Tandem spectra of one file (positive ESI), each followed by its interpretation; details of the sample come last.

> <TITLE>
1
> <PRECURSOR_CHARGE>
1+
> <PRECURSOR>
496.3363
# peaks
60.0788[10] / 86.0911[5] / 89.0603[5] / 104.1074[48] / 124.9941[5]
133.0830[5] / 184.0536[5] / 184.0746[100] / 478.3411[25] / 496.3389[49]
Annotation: [M+H]+ of LPC 16:0, C24H50NO7P (rule-based lipid annotation). tR 2.4 min.

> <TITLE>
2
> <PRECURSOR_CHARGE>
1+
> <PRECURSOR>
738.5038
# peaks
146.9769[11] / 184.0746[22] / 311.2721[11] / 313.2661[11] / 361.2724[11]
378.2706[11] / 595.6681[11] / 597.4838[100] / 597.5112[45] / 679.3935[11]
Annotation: The ion is C39H74NNaO8P+. Likely class: Glycerophospholipids. This ion alone may not settle the call. tR 2.4 min.

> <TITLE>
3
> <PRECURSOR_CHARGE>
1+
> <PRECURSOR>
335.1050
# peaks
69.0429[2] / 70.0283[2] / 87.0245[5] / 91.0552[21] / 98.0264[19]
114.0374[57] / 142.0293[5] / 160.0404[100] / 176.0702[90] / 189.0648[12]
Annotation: C16H18N2O4S, seen as [M+H]+. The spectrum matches Penicillin G, CC1(C)SC2C(N=C(O)Cc3ccccc3)C(=O)N2C1C(=O)O (MSI level 2). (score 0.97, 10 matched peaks). tR 2.5 min.

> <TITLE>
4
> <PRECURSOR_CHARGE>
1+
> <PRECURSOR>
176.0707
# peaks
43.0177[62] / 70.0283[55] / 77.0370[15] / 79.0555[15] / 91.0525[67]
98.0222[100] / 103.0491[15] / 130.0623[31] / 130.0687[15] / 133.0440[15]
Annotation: The ion is C10H10NO2+. Possibly formed in the source. tR 2.6 min.

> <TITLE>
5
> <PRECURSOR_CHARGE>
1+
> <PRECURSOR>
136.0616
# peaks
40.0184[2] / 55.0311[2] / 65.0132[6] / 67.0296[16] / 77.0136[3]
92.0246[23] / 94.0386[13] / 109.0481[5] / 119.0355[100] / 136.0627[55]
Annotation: Neutral formula C5H5N5 ([M+H]+); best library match Adenine, SMILES Nc1ncnc2[nH]cnc12. tR 2.6 min.

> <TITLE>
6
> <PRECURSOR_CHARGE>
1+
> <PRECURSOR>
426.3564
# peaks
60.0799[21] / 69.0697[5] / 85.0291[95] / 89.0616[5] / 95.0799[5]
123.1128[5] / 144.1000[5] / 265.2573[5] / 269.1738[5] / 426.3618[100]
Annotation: The ion is C25H48NO4+. tR 2.6 min.

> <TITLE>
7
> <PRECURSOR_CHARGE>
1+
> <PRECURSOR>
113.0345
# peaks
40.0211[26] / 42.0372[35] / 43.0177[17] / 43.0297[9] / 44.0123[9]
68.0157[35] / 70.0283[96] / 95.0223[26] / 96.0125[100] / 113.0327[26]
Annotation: Neutral formula C4H4N2O2 ([M+H]+); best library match Uracil, SMILES O=c1cc[nH]c(=O)[nH]1. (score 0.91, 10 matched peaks). tR 2.6 min.

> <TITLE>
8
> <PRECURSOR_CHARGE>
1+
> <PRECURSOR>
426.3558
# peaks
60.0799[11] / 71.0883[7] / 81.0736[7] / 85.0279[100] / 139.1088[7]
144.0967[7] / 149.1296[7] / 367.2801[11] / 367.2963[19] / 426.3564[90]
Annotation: CAR 18:1, C25H47NO4, [M+H]+; acylcarnitine by its class-specific fragments. tR 2.7 min.

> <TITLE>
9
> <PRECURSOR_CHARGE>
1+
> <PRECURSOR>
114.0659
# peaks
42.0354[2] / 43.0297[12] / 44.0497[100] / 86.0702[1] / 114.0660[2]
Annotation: The ion is C4H8N3O+. Possibly formed in the source. tR 2.7 min.

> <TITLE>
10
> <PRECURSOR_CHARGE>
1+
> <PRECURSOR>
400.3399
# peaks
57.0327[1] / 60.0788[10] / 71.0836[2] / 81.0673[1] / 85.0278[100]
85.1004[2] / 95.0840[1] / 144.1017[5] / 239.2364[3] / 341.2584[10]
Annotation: The ion is C23H46NO4+. Likely class: Fatty Acyls. tR 2.7 min.

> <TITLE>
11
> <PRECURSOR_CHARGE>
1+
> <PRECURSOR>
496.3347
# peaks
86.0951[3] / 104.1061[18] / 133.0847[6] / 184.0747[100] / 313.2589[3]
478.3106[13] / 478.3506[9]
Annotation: The ion is C24H51NO7P+. tR 2.9 min.

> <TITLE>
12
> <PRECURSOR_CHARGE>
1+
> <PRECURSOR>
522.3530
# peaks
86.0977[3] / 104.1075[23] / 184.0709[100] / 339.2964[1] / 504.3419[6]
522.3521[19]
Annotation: LPC 18:1, C26H52NO7P, [M+H]+; lysophosphatidylcholine by its class-specific fragments. tR 2.9 min.

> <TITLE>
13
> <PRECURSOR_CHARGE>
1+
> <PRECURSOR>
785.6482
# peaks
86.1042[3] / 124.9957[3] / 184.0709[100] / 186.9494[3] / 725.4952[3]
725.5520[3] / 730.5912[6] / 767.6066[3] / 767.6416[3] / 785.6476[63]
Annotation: SM 40:2;O2, C45H89N2O6P, [M+H]+; sphingomyelin by its class-specific fragments. tR 2.9 min.

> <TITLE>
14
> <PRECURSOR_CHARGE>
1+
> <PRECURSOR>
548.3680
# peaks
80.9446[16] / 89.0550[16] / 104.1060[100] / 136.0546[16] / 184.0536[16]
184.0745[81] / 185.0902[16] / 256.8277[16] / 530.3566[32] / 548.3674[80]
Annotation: LPC 20:2, C28H54NO7P, [M+H]+; lysophosphatidylcholine by its class-specific fragments. tR 2.9 min.

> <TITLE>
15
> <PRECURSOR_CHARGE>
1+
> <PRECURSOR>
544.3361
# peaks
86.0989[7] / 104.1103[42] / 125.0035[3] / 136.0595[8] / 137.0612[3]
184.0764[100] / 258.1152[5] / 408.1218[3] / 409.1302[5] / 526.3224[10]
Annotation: The ion is C26H52NNaO7P+. This ion alone may not settle the call. tR 2.9 min.

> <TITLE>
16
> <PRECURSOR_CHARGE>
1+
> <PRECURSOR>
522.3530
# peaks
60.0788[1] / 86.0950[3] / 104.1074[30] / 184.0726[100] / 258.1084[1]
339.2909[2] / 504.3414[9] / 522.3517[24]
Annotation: LPC 18:1, C26H52NO7P, [M+H]+; lysophosphatidylcholine by its class-specific fragments. tR 3.0 min.

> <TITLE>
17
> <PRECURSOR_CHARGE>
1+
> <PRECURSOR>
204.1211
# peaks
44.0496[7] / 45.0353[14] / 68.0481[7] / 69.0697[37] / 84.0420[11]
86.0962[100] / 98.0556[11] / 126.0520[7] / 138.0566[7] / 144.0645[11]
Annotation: The ion is C9H18NO4+. Likely class: Carboxylic acids and derivatives. tR 3.0 min.

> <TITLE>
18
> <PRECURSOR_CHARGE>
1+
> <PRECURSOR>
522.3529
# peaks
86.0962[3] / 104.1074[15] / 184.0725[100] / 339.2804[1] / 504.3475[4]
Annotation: Level 3: LPC 18:1 | C26H52NO7P | [M+H]+. tR 3.0 min.

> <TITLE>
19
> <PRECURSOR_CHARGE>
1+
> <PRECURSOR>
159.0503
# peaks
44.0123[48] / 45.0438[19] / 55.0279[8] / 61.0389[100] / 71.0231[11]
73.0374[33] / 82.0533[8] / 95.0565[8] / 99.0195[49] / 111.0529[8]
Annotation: [M+H]+ of C4H6N4O3. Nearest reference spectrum Allantoin, NC(=O)NC1NC(=O)NC1=O; the fit is partial, so an isomer is as likely. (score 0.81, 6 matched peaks). tR 3.0 min.

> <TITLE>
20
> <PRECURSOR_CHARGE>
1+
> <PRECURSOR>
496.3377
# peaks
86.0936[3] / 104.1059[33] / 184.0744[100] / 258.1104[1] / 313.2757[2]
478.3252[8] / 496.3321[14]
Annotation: Fragments are those of a lysophosphatidylcholine. Mass fits LPC 16:0, C24H50NO7P, as [M+H]+. tR 3.0 min.

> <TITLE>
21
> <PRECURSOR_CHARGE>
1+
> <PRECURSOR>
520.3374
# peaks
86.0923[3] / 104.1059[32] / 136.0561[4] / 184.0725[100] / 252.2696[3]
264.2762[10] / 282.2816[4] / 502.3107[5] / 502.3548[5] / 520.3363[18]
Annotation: Level 3: LPC 18:2 | C26H50NO7P | [M+H]+. Double-bond position and branching are not determined. tR 3.0 min.

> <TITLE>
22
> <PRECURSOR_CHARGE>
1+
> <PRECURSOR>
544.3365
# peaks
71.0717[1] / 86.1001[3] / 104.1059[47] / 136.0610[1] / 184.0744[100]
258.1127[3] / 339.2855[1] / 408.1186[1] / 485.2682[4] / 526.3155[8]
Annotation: The ion is C26H52NNaO7P+. Likely class: Glycerophospholipids. This ion alone may not settle the call. tR 3.0 min.

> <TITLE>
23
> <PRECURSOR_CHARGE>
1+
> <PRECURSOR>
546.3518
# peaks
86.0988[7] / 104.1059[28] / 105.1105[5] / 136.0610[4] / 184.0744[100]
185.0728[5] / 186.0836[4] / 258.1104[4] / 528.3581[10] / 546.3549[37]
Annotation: LPC 20:3, C28H52NO7P, [M+H]+; lysophosphatidylcholine by its class-specific fragments. tR 3.0 min.

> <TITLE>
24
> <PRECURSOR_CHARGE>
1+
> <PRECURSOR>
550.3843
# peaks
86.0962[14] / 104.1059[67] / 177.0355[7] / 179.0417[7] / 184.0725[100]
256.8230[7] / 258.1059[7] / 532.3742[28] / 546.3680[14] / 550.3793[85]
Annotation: [M+H]+ of LPC 20:1, C28H56NO7P (rule-based lipid annotation). tR 3.0 min.

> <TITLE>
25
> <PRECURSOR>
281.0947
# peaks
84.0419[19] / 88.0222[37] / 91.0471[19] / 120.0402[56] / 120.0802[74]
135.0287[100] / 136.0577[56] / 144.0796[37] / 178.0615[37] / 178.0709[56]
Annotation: No annotation. tR 3.0 min.

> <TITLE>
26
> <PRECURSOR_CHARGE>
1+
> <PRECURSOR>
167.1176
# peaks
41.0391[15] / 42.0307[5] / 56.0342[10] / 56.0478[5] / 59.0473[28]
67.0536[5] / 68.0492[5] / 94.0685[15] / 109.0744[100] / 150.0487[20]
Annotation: The ion is C9H15N2O+. tR 3.0 min.

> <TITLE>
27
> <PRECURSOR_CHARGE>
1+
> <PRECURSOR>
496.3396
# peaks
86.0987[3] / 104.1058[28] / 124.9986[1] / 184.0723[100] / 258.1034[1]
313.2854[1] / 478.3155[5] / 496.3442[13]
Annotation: [M+H]+ of LPC 16:0, C24H50NO7P (rule-based lipid annotation). tR 3.1 min.

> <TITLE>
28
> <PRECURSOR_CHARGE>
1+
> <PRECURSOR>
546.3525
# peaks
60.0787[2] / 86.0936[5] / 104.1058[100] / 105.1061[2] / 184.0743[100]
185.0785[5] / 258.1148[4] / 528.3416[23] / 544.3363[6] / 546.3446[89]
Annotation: LPC 20:3, C28H52NO7P, [M+H]+; lysophosphatidylcholine by its class-specific fragments. tR 3.1 min.

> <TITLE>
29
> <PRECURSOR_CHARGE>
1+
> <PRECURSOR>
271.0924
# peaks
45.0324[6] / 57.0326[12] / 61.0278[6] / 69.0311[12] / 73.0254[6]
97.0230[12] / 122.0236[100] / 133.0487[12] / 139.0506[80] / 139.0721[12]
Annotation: Ion C11H15N2O6+, likely [M+H]+ of C11H14N2O6; structure open. tR 3.1 min.

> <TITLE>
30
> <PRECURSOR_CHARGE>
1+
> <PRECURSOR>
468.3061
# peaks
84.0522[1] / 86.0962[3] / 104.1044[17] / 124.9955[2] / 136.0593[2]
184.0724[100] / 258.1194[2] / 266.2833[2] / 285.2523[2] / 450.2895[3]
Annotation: The ion is C22H47NO7P+. tR 3.1 min.

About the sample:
Sample origin: Homo sapiens
Mass spectrometer: ABI Sciex 6600 TripleTOF
Material: Cultured cells
Strain: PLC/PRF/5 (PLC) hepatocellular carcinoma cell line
Genotype: circLARP2 knockout
This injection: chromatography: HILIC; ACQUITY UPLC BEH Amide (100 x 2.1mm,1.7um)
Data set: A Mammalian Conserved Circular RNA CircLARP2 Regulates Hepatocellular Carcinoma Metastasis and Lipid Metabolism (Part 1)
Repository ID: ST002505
